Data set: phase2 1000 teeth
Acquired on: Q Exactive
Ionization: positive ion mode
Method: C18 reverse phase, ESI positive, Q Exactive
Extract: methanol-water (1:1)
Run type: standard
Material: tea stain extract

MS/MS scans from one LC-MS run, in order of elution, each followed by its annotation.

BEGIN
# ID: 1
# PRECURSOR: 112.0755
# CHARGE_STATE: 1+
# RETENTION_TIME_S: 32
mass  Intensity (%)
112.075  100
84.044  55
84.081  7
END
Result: The ion is C6H10NO+. Estimated probability 1.00.
Peak formulas, by exact mass: 84.044 C4H6NO+ loss of C2H4; 84.081 C5H10N+ loss of CO; 112.075 precursor

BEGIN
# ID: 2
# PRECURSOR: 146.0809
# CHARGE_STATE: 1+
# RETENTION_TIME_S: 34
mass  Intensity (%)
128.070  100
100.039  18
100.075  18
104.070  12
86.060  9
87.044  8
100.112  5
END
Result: The ion is C6H12NO3+. May be an in-source fragment. Estimated probability 1.00.
Peak formulas, by exact mass: 86.060 C4H8NO+ loss of C2H4O2; 87.044 C4H7O2+ loss of C2H5NO; 100.039 C4H6NO2+ loss of C2H6O; 100.075 C5H10NO+ loss of CH2O2; 104.070 C4H10NO2+ loss of C2H2O; 128.070 C6H10NO2+ loss of H2O

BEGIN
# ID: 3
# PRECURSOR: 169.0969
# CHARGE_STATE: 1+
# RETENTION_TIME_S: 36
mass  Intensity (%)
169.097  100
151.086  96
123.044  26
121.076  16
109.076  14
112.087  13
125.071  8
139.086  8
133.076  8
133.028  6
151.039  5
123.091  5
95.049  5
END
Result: C8H13N2O2+; most likely C8H12N2O2 as [M+H]+. No structure assigned. Estimated probability 0.94.
Chance of each structure for C8H12N2O2 [M+H]+: 0.05 2-[5-(2-hydroxyethyl)pyrazin-2-yl]ethanol, OCCc1cnc(CCO)cn1; 0.04 Cc1cncc(CC(O)CO)n1 (in silico); 0.04 Cc1cnc(CC(O)CO)cn1 (in silico); 0.87 something else
Peak formulas, by exact mass: 95.049 C6H7O+ loss of C2H6N2O; 109.076 C6H9N2+ loss of C2H4O2; 121.076 C7H9N2+ loss of CH4O2; 123.044 C7H7O2+ loss of CH6N2; 123.091 C7H11N2+ loss of CH2O2; 125.071 C6H9N2O+ loss of C2H4O; 133.076 C8H9N2+ loss of 2 H2O; 139.086 C7H11N2O+ loss of CH2O; 151.086 C8H11N2O+ loss of H2O; 169.097 precursor

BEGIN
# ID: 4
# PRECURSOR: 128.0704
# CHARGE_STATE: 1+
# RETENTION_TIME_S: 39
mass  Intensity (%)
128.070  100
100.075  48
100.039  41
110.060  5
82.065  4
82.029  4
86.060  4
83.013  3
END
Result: The ion is C6H10NO2+. Estimated probability 1.00.
Peak formulas, by exact mass: 82.029 C4H4NO+ loss of C2H6O; 82.065 C5H8N+ loss of CH2O2; 83.013 C4H3O2+ loss of C2H7N; 86.060 C4H8NO+ loss of C2H2O; 100.039 C4H6NO2+ loss of C2H4; 100.075 C5H10NO+ loss of CO; 110.060 C6H8NO+ loss of H2O; 128.070 precursor

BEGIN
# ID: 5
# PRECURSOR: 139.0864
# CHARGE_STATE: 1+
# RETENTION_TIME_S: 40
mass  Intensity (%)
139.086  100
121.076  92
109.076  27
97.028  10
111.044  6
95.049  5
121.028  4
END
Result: C7H11N2O+; most likely C7H10N2O as [M+H]+. No structure assigned. Estimated probability 0.90.
Chance of each structure for C7H10N2O [M+H]+: 0.30 2-(3-methylpyrazin-2-yl)ethanol, Cc1nccnc1CCO; 0.21 2-(6-methylpyrazin-2-yl)ethanol, Cc1cncc(CCO)n1; 0.05 2-(5-methylpyrazin-2-yl)ethanol, Cc1cnc(CCO)cn1; 0.03 3-(2-methyl-1H-imidazol-5-yl)prop-2-en-1-ol, Cc1ncc(C=CCO)[nH]1; 0.41 something else
Peak formulas, by exact mass: 95.049 C6H7O+ loss of CH4N2; 109.076 C6H9N2+ loss of CH2O; 121.076 C7H9N2+ loss of H2O; 139.086 precursor

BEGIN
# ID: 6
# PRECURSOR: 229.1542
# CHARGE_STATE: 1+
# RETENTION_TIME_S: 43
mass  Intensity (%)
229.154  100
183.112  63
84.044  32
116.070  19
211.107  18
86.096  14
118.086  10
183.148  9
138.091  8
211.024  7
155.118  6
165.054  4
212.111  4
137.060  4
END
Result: C11H21N2O3+; most likely C11H20N2O3 as [M+H]+. No structure assigned. Estimated probability 0.96.
Peak formulas, by exact mass: 84.044 C4H6NO+ loss of C7H15NO2; 86.096 C5H12N+ loss of C6H9NO3; 116.070 C5H10NO2+ loss of C6H11NO; 118.086 C5H12NO2+ loss of C6H9NO; 137.060 C8H9O2+ loss of C3H12N2O; 138.091 C8H12NO+ loss of C3H9NO2; 155.118 C8H15N2O+ loss of C3H6O2; 183.112 C9H15N2O2+ loss of C2H6O; 183.148 C10H19N2O+ loss of CH2O2; 229.154 precursor

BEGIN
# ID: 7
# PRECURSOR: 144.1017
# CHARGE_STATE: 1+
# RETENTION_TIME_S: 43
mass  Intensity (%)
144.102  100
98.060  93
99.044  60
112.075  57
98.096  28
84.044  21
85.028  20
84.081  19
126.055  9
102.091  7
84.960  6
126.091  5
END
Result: The ion is C7H14NO2+. Estimated probability 0.99.
Peak formulas, by exact mass: 84.044 C4H6NO+ loss of C3H8O; 84.081 C5H10N+ loss of C2H4O2; 85.028 C4H5O2+ loss of C3H9N; 98.060 C5H8NO+ loss of C2H6O; 98.096 C6H12N+ loss of CH2O2; 99.044 C5H7O2+ loss of C2H7N; 102.091 C5H12NO+ loss of C2H2O; 112.075 C6H10NO+ loss of CH4O; 126.091 C7H12NO+ loss of H2O; 144.102 precursor

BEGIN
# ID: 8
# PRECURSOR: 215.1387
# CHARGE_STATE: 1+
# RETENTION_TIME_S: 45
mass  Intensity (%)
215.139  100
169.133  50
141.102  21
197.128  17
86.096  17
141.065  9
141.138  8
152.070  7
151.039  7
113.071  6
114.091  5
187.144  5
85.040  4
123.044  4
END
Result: C10H19N2O3+; most likely C10H18N2O3 as [M+H]+. No structure assigned. Estimated probability 0.90.
Chance of each structure for C10H18N2O3 [M+H]+: 0.19 CC(C)CC1NC(=O)C(C(C)O)NC1=O; 0.05 3-butan-2-yl-6-(1-hydroxyethyl)piperazine-2,5-dione, CCC(C)C1NC(=O)C(C(C)O)NC1=O (in silico); 0.76 something else
Peak formulas, by exact mass: 85.040 C3H5N2O+ loss of C7H14O2; 86.096 C5H12N+ loss of C5H7NO3; 113.071 C5H9N2O+ loss of C5H10O2; 114.091 C6H12NO+ loss of C4H7NO2; 123.044 C7H7O2+ loss of C3H12N2O; 141.065 C6H9N2O2+ loss of C4H10O; 141.102 C7H13N2O+ loss of C3H6O2; 141.138 C8H17N2+ loss of C2H2O3; 152.070 C8H10NO2+ loss of C2H9NO; 169.133 C9H17N2O+ loss of CH2O2; 187.144 C9H19N2O2+ loss of CO; 197.128 C10H17N2O2+ loss of H2O; 215.139 precursor

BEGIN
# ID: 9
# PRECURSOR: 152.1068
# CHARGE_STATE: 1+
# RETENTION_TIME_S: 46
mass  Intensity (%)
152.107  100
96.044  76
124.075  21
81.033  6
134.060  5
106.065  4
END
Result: The ion is C9H14NO+. Estimated probability 1.00.
Chance of each structure for C9H13NO [M+H]+: 0.09 N-butyl-1-(furan-2-yl)methanimine, CCCCN=Cc1ccco1; 0.03 1-(furan-2-yl)-N-isobutylmethanimine, CC(C)CN=Cc1ccco1; 0.88 something else
Peak formulas, by exact mass: 81.033 C5H5O+ loss of C4H9N; 96.044 C5H6NO+ loss of C4H8; 106.065 C7H8N+ loss of C2H6O; 124.075 C7H10NO+ loss of C2H4; 152.107 precursor

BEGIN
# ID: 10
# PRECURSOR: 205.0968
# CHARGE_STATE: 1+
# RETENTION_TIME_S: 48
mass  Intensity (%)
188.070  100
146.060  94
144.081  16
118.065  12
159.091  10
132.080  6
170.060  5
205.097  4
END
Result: Putatively Tryptophan (C11H12N2O2, [M+H]+): [nH]1cc(CC(N)C(=O)O)c2ccccc12 Ambiguous: O=C(O)CNCc1c[nH]c2ccccc12 fits too. Class: Organoheterocyclic compounds > Indoles and derivatives.
Peak formulas, by exact mass: 118.065 C8H8N+ loss of C3H5NO2; 132.080 C9H10N+ loss of C2H3NO2; 144.081 C10H10N+ loss of CH3NO2; 146.060 C9H8NO+ loss of C2H5NO; 159.091 C10H11N2+ loss of CH2O2; 170.060 C11H8NO+ loss of H2O + NH3; 188.070 C11H10NO2+ loss of NH3; 205.097 precursor

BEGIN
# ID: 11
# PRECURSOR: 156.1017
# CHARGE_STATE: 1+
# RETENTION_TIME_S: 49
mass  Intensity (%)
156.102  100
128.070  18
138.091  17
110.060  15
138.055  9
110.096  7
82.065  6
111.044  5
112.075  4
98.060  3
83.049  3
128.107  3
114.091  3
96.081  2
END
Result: The ion is C8H14NO2+. Estimated probability 0.99.
Peak formulas, by exact mass: 82.065 C5H8N+ loss of C3H6O2; 83.049 C5H7O+ loss of C3H7NO; 96.081 C6H10N+ loss of C2H4O2; 98.060 C5H8NO+ loss of C3H6O; 110.060 C6H8NO+ loss of C2H6O; 110.096 C7H12N+ loss of CH2O2; 111.044 C6H7O2+ loss of C2H7N; 112.075 C6H10NO+ loss of C2H4O; 114.091 C6H12NO+ loss of C2H2O; 128.070 C6H10NO2+ loss of C2H4; 128.107 C7H14NO+ loss of CO; 138.091 C8H12NO+ loss of H2O; 156.102 precursor

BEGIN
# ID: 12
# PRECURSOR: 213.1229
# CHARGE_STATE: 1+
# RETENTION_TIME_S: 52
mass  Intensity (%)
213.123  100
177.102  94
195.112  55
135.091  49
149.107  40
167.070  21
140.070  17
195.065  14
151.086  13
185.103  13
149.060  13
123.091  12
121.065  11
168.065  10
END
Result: C10H17N2O3+; most likely C10H16N2O3 as [M+H]+. No structure assigned. Estimated probability 0.97.
Peak formulas, by exact mass: 121.065 C8H9O+ loss of C2H8N2O2; 123.091 C7H11N2+ loss of C3H6O3; 135.091 C8H11N2+ loss of C2H6O3; 140.070 C7H10NO2+ loss of C3H7NO; 149.060 C9H9O2+ loss of CH8N2O; 149.107 C9H13N2+ loss of CH2O2 + H2O; 151.086 C8H11N2O+ loss of C2H6O2; 167.070 C9H11O3+ loss of CH6N2; 168.065 C8H10NO3+ loss of C2H7N; 177.102 C10H13N2O+ loss of 2 H2O; 195.112 C10H15N2O2+ loss of H2O; 213.123 precursor

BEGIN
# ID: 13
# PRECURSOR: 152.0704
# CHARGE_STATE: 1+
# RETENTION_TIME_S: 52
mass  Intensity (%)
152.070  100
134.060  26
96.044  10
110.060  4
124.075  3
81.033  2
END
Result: The ion is C8H10NO2+. Estimated probability 1.00.
Chance of each structure for C8H11NO3 [M+H-H2O]+: 0.30 pyridoxine, Cc1ncc(CO)c(CO)c1O; 0.70 something else
Peak formulas, by exact mass: 81.033 C5H5O+ loss of C3H5NO; 96.044 C5H6NO+ loss of C3H4O; 110.060 C6H8NO+ loss of C2H2O; 124.075 C7H10NO+ loss of CO; 134.060 C8H8NO+ loss of H2O; 152.070 precursor

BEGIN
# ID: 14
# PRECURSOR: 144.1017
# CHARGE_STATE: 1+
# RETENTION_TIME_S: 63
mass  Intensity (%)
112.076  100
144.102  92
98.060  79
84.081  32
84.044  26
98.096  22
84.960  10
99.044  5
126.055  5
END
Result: The ion is C7H14NO2+. Estimated probability 0.99.
Peak formulas, by exact mass: 84.044 C4H6NO+ loss of C3H8O; 84.081 C5H10N+ loss of C2H4O2; 98.060 C5H8NO+ loss of C2H6O; 98.096 C6H12N+ loss of CH2O2; 99.044 C5H7O2+ loss of C2H7N; 112.076 C6H10NO+ loss of CH4O; 144.102 precursor

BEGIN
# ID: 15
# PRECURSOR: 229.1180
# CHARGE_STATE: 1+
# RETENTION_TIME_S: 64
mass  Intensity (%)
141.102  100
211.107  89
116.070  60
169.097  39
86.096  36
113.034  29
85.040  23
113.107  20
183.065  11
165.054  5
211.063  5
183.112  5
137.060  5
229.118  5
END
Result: C10H17N2O4+; most likely C10H16N2O4 as [M+H]+. No structure assigned. Class: Carboxylic acids and derivatives. Estimated probability 0.95.
Chance of each structure for C10H16N2O4 [M+H]+: 0.17 CC(C)CC1NC(=O)C(CC(=O)O)NC1=O; 0.04 2-(5-butan-2-yl-3,6-dioxopiperazin-2-yl)acetic acid, CCC(C)C1NC(=O)C(CC(=O)O)NC1=O (in silico); 0.79 something else
Peak formulas, by exact mass: 85.040 C3H5N2O+ loss of C7H12O3; 86.096 C5H12N+ loss of C5H5NO4; 113.034 C4H5N2O2+ loss of C6H12O2; 113.107 C6H13N2+ loss of C4H4O4; 116.070 C5H10NO2+ loss of C5H7NO2; 137.060 C8H9O2+ loss of C2H8N2O2; 141.102 C7H13N2O+ loss of C3H4O3; 165.054 C9H9O3+ loss of CH8N2O; 169.097 C8H13N2O2+ loss of C2H4O2; 183.065 C9H11O4+ loss of CH6N2; 183.112 C9H15N2O2+ loss of CH2O2; 211.107 C10H15N2O3+ loss of H2O; 229.118 precursor

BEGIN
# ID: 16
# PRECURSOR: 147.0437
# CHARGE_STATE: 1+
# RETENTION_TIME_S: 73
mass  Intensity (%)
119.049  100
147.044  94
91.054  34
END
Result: The ion is C9H7O2+. Estimated probability 0.99.
Peak formulas, by exact mass: 91.054 C7H7+ loss of C2O2; 119.049 C8H7O+ loss of CO; 147.044 precursor

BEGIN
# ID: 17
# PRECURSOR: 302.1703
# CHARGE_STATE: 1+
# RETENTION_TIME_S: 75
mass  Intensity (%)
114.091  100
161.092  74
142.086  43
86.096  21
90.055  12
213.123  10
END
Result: C13H24N3O5+; most likely C13H23N3O5 as [M+H]+. No structure assigned. Estimated probability 0.99.
Peak formulas, by exact mass: 86.096 C5H12N+; 90.055 C3H8NO2+; 114.091 C6H12NO+ loss of C7H12N2O4; 142.086 C7H12NO2+ loss of C6H12N2O3; 161.092 C6H13N2O3+ loss of C7H11NO2; 213.123 C10H17N2O3+ loss of C3H7NO2

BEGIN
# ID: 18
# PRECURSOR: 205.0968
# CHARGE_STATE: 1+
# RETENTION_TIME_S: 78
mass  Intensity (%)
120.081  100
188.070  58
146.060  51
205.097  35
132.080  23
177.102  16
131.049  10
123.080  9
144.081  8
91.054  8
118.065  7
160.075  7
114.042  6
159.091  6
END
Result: The ion is C11H13N2O2+. Estimated probability 1.00.
Chance of each structure for C11H12N2O2 [M+H]+: 0.25 O=C1CNC(=O)C(Cc2ccccc2)N1; 0.75 something else
Peak formulas, by exact mass: 91.054 C7H7+ loss of C4H6N2O2; 118.065 C8H8N+ loss of C3H5NO2; 120.081 C8H10N+ loss of C3H3NO2; 123.080 C8H11O+ loss of C3H2N2O; 131.049 C9H7O+ loss of C2H6N2O; 132.080 C9H10N+ loss of C2H3NO2; 144.081 C10H10N+ loss of CH3NO2; 146.060 C9H8NO+ loss of C2H5NO; 159.091 C10H11N2+ loss of CH2O2; 160.075 C10H10NO+ loss of CH3NO; 177.102 C10H13N2O+ loss of CO; 188.070 C11H10NO2+ loss of NH3; 205.097 precursor

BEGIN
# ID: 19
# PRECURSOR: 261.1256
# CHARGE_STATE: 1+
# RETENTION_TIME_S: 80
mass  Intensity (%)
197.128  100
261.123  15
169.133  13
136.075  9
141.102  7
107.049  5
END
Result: C11H21N2O3S+; most likely C11H20N2O3S as [M+H]+. No structure assigned. Estimated probability 0.96.
Peak formulas, by exact mass: 107.049 C7H7O+ loss of C4H14N2O2S; 136.075 C8H10NO+ loss of C3H11NO2S; 141.102 C7H13N2O+ loss of C4H8O2S; 169.133 C9H17N2O+ loss of C2H4O2S; 197.128 C10H17N2O2+ loss of CH4OS; 261.123 precursor

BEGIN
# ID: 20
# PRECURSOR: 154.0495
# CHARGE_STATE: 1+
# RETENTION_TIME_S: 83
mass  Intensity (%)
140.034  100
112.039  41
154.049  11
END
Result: C7H8NO3+; most likely C7H7NO3 as [M+H]+. No structure assigned. Estimated probability 0.99.
Chance of each structure for C7H7NO3 [M+H]+: 0.18 methyl 3-hydroxypyridine-2-carboxylate, COC(=O)c1ncccc1O; 0.82 something else
Peak formulas, by exact mass: 112.039 C5H6NO2+ loss of C2H2O; 140.034 C6H6NO3+ loss of CH2; 154.049 precursor

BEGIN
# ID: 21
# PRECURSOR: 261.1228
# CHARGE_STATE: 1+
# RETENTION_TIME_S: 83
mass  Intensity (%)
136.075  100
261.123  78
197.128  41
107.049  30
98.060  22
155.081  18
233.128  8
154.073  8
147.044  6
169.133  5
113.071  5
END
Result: Formula C14H16N2O3, ion [M+H]+. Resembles cyclo(tyrosyl-prolyl) (O=C1C(Cc2ccc(O)cc2)N=C(O)C2CCCN12) but not peak for peak; possibly an isomer. Belongs to Organic acids and derivatives / Carboxylic acids and derivatives.
Peak formulas, by exact mass: 98.060 C5H8NO+ loss of C9H9NO2; 107.049 C7H7O+ loss of C7H10N2O2; 113.071 C5H9N2O+ loss of C9H8O2; 136.075 C8H10NO+ loss of C6H7NO2; 147.044 C9H7O2+ loss of C5H10N2O; 155.081 C7H11N2O2+ loss of C7H6O; 233.128 C13H17N2O2+ loss of CO; 261.123 precursor

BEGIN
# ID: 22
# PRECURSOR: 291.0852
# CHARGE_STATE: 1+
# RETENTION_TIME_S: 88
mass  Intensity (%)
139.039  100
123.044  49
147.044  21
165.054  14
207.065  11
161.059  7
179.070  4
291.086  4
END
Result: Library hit: epicatechin; C15H14O6; [M+H]+; Oc1cc(O)c2c(c1)OC(c1ccc(O)c(O)c1)C(O)C2. Ambiguous: 3`,4,4`,5,7-Pentahydroxyflavan (Oc1cc(O)c2c(c1)OC(c1ccc(O)c(O)c1)CC2O) fits too.
Peak formulas, by exact mass: 123.044 C7H7O2+ loss of C8H8O4; 139.039 C7H7O3+ loss of C8H8O3; 147.044 C9H7O2+ loss of C6H8O4; 161.059 C10H9O2+ loss of C5H6O4; 165.054 C9H9O3+ loss of C6H6O3; 179.070 C10H11O3+ loss of C5H4O3; 207.065 C11H11O4+ loss of C4H4O2; 291.086 precursor

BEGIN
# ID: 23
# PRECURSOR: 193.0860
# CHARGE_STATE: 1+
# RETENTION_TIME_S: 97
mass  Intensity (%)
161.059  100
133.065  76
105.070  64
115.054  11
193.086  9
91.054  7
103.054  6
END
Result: The ion is C11H13O3+. Estimated probability 1.00.
Peak formulas, by exact mass: 91.054 C7H7+ loss of C4H6O3; 103.054 C8H7+ loss of C3H6O3; 105.070 C8H9+ loss of C3H4O3; 115.054 C9H7+ loss of C2H6O3; 133.065 C9H9O+ loss of C2H4O2; 161.059 C10H9O2+ loss of CH4O; 193.086 precursor

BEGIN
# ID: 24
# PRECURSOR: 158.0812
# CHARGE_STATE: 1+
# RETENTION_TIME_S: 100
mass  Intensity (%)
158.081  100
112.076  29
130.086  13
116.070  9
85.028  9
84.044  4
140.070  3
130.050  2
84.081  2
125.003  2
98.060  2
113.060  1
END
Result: The ion is C7H12NO3+. May be an in-source fragment. Estimated probability 1.00.
Peak formulas, by exact mass: 84.044 C4H6NO+ loss of C3H6O2; 84.081 C5H10N+ loss of C2H2O3; 85.028 C4H5O2+ loss of C3H7NO; 98.060 C5H8NO+ loss of C2H4O2; 112.076 C6H10NO+ loss of CH2O2; 113.060 C6H9O2+ loss of CH3NO; 116.070 C5H10NO2+ loss of C2H2O; 130.050 C5H8NO3+ loss of C2H4; 130.086 C6H12NO2+ loss of CO; 140.070 C7H10NO2+ loss of H2O; 158.081 precursor

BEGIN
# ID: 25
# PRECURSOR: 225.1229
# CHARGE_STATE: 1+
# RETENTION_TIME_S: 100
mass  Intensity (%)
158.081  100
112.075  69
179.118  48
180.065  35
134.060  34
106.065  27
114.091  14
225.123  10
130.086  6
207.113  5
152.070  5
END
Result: The ion is C11H17N2O3+. Class: Carboxylic acids and derivatives. Estimated probability 0.99.
Peak formulas, by exact mass: 106.065 C7H8N+ loss of C4H9NO3; 112.075 C6H10NO+ loss of C5H7NO2; 114.091 C6H12NO+ loss of C5H5NO2; 130.086 C6H12NO2+ loss of C5H5NO; 134.060 C8H8NO+ loss of C3H9NO2; 152.070 C8H10NO2+ loss of C3H7NO; 158.081 C7H12NO3+ loss of C4H5N; 179.118 C10H15N2O+ loss of CH2O2; 180.065 C9H10NO3+ loss of C2H7N; 207.113 C11H15N2O2+ loss of H2O; 225.123 precursor

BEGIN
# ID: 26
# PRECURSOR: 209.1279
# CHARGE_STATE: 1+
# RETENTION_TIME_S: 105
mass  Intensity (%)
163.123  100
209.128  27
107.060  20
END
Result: The ion is C11H17N2O2+. Class: Carboxylic acids and derivatives. Estimated probability 1.00.
Peak formulas, by exact mass: 107.060 C6H7N2+ loss of C5H10O2; 163.123 C10H15N2+ loss of CH2O2; 209.128 precursor

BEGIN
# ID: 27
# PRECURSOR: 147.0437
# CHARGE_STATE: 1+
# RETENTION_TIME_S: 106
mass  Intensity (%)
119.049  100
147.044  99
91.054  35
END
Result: The ion is C9H7O2+. Estimated probability 0.99.
Peak formulas, by exact mass: 91.054 C7H7+ loss of C2O2; 119.049 C8H7O+ loss of CO; 147.044 precursor

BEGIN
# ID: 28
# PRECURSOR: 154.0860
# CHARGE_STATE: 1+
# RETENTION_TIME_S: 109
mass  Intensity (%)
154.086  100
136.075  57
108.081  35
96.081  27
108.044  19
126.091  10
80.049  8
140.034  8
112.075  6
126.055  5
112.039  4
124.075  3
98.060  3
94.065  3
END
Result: The ion is C8H12NO2+. Estimated probability 1.00.
Peak formulas, by exact mass: 80.049 C5H6N+ loss of C3H6O2; 94.065 C6H8N+ loss of C2H4O2; 96.081 C6H10N+ loss of C2H2O2; 98.060 C5H8NO+ loss of C3H4O; 108.044 C6H6NO+ loss of C2H6O; 108.081 C7H10N+ loss of CH2O2; 112.039 C5H6NO2+ loss of C3H6; 112.075 C6H10NO+ loss of C2H2O; 124.075 C7H10NO+ loss of CH2O; 126.055 C6H8NO2+ loss of C2H4; 126.091 C7H12NO+ loss of CO; 136.075 C8H10NO+ loss of H2O; 154.086 precursor

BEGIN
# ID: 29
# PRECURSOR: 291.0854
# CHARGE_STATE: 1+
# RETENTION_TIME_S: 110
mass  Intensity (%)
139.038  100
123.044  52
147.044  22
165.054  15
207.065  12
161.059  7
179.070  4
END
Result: Neutral formula C15H14O6 ([M+H]+); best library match epicatechin, SMILES c12cc(O)cc(O)c1CC(O)C(c1ccc(O)c(O)c1)O2. Alternative with the same formula: 3`,4,4`,5,7-Pentahydroxyflavan (Oc1cc(O)c2c(c1)OC(c1ccc(O)c(O)c1)CC2O). (Phenylpropanoids and polyketides > Flavonoids).
Peak formulas, by exact mass: 123.044 C7H7O2+ loss of C8H8O4; 139.038 C7H7O3+ loss of C8H8O3; 147.044 C9H7O2+ loss of C6H8O4; 161.059 C10H9O2+ loss of C5H6O4; 165.054 C9H9O3+ loss of C6H6O3; 179.070 C10H11O3+ loss of C5H4O3; 207.065 C11H11O4+ loss of C4H4O2

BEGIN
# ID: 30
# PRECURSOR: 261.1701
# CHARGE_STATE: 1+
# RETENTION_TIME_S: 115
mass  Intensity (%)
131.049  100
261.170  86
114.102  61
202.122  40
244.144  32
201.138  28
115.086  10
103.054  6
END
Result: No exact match. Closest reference: Coumaroyl agmatine, NC(N)=NCCCCNC(=O)C=Cc1ccc(O)cc1 ([M+H]+ 277.1659), shifted by -15.9949 (-O). Likely C14H20N4O, observed as [M+H]+. Most simply one oxygen fewer (a deoxy form), position undetermined. Treat the relationship as a lead only.
Peak formulas, by exact mass: 103.054 C8H7+ loss of C6H14N4O; 114.102 C5H12N3+ loss of C9H9NO; 115.086 C5H11N2O+ loss of C9H10N2; 131.049 C9H7O+ loss of C5H14N4; 201.138 C13H17N2+ loss of CH4N2O; 202.122 C13H16NO+ loss of CH5N3; 244.144 C14H18N3O+ loss of NH3; 261.170 precursor

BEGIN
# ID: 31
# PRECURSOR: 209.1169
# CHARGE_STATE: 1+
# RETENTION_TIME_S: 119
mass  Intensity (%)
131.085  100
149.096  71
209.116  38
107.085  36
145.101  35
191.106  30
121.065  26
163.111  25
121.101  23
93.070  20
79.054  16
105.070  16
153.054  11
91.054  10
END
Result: The ion is C12H17O3+. Estimated probability 1.00.
Peak formulas, by exact mass: 79.054 C6H7+ loss of C6H10O3; 91.054 C7H7+ loss of C5H10O3; 93.070 C7H9+ loss of C5H8O3; 105.070 C8H9+ loss of C4H8O3; 107.085 C8H11+ loss of C4H6O3; 121.065 C8H9O+ loss of C4H8O2; 121.101 C9H13+ loss of C3H4O3; 131.085 C10H11+ loss of C2H6O3; 145.101 C11H13+ loss of CH2O2 + H2O; 149.096 C10H13O+ loss of C2H4O2; 153.054 C8H9O3+ loss of C4H8; 163.111 C11H15O+ loss of CH2O2; 191.106 C12H15O2+ loss of H2O; 209.116 precursor

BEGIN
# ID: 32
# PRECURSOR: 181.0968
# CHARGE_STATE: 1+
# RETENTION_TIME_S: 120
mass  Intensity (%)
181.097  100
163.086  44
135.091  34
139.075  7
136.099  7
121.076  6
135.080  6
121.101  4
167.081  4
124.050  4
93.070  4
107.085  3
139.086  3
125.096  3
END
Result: The ion is C9H13N2O2+. Estimated probability 1.00.
Peak formulas, by exact mass: 93.070 C7H9+ loss of C2H4N2O2; 107.085 C8H11+ loss of CH2N2O2; 121.076 C7H9N2+ loss of C2H4O2; 125.096 C8H13O+ loss of CN2O; 135.091 C8H11N2+ loss of CH2O2; 136.099 C8H12N2+•; 139.075 C8H11O2+ loss of CH2N2; 139.086 C7H11N2O+ loss of C2H2O; 163.086 C9H11N2O+ loss of H2O; 167.081 C8H11N2O2+ loss of CH2; 181.097 precursor

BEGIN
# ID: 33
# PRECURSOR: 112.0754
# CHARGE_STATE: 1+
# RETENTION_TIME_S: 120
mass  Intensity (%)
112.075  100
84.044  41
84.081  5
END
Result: The ion is C6H10NO+. Estimated probability 1.00.
Peak formulas, by exact mass: 84.044 C4H6NO+ loss of C2H4; 84.081 C5H10N+ loss of CO; 112.075 precursor
